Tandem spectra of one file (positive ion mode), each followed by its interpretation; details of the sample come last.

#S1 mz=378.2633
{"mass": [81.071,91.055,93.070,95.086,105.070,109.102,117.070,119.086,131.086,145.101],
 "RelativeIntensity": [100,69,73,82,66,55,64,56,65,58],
 "annotation": ["C6H9+","C7H7+","C7H9+","C7H11+","C8H9+","C8H13+","C9H9+","C9H11+","C10H11+","C11H13+"]}
Assignment: Composition C22H36NO4+; not identified further. tR 9.9 min.

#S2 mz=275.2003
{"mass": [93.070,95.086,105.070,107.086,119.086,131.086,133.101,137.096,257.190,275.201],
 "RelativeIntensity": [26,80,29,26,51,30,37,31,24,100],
 "annotation": ["C7H9+","C7H11+","C8H9+","C8H11+","C9H11+","C10H11+","C10H13+","C9H13O+","C18H25O+","C18H27O2+ precursor"]}
Assignment: Composition C18H27O2+; not identified further. Likely class: Fatty Acyls. tR 9.9 min.

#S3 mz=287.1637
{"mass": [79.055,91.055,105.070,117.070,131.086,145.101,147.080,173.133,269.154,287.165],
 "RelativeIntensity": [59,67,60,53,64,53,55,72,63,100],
 "annotation": ["C6H7+","C7H7+","C8H9+","C9H9+","C10H11+","C11H13+","C10H11O+","","","C18H23O3+ precursor"]}
Assignment: Level 3: related to the [M+H]+ ion of 4-Androsten-11beta-ol-3,17-dione, CC12CC(O)C3C(CCC4=CC(=O)CCC43C)C1CCC2=O, with -CH4 (-16.0313 Da). Likely C18H22O3, observed as [M+H]+. The formula is firmer than the structure. tR 9.9 min.

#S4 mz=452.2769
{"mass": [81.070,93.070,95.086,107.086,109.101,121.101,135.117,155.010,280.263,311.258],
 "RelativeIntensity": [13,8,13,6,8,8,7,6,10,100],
 "annotation": ["C6H9+","C7H9+","C7H11+","C8H11+","C8H13+","C9H13+","C10H15+","C3H8O5P+","C18H34NO+","C19H35O3+"]}
Assignment: Level 3: LPE 16:1 | C21H42NO7P | [M+H]+. tR 9.9 min.

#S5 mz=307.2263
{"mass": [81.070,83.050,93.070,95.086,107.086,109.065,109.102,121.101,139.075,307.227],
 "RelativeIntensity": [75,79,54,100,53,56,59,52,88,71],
 "annotation": ["C6H9+","C5H7O+","C7H9+","C7H11+","C8H11+","C7H9O+","C8H13+","C9H13+","","C19H31O3+ precursor"]}
Assignment: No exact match. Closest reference: 2-Methyl-6-methylidene-9-propan-2-yl-11-oxatricyclo[6.2.1.01,5]undecan-8-ol, C=C1CC2(O)OC3(CC2C(C)C)C(C)CCC13 ([M+H-H2O]+ 219.1743), shifted by +88.0524 (+C4H8O2). That gives C19H31O3+. The link is tentative. tR 9.9 min.

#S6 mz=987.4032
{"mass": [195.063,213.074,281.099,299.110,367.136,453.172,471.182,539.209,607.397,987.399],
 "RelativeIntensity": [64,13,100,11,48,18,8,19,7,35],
 "annotation": ["C8H12NaO4+","C8H14NaO5+","C12H18NaO6+","C12H20NaO7+","C16H24NaO8+","C29H25O5+","C29H27O6+","","C36H56NaO6+","C44H68NaO23+ precursor"]}
Assignment: C44H68NaO23+; most likely C44H68O23 as [M+Na]+. No structure assigned. Likely class: Carboxylic acids and derivatives. tR 9.9 min.
Candidates for C44H68O23 [M+Na]+, with the chance of each: CC(O)CC(=O)OC(C)CC(=O)OC(C)CC(=O)OC(C)CC(=O)OC(C)CC(=O)OC(C)CC(=O)OC(C)CC(=O)OC(C)CC(=O)OC(C)CC(=O)OC(C)CC(=O)OC(C)CC(=O)O (in silico) (22%) | something else (78%)

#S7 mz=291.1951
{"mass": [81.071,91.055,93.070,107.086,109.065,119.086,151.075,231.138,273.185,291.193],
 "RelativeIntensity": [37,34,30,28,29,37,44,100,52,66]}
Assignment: No confident match or formula. tR 9.9 min.

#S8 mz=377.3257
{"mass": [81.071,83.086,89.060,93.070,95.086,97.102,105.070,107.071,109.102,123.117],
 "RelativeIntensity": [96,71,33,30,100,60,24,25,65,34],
 "annotation": ["C6H9+","C6H11+","","C7H9+","C7H11+","C7H13+","C8H9+","C4H11O3+","C8H13+","C9H15+"]}
Assignment: C21H45O5+; most likely C21H44O5 as [M+H]+. No structure assigned. tR 9.9 min.

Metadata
Source given for the study: environmental samples
MS platform: Q Exactive
Study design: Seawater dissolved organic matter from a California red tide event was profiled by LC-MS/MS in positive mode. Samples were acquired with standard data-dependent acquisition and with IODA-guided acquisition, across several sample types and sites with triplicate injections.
Method: DDA acquisition, positive mode
Material: seawater dissolved organic matter
Study: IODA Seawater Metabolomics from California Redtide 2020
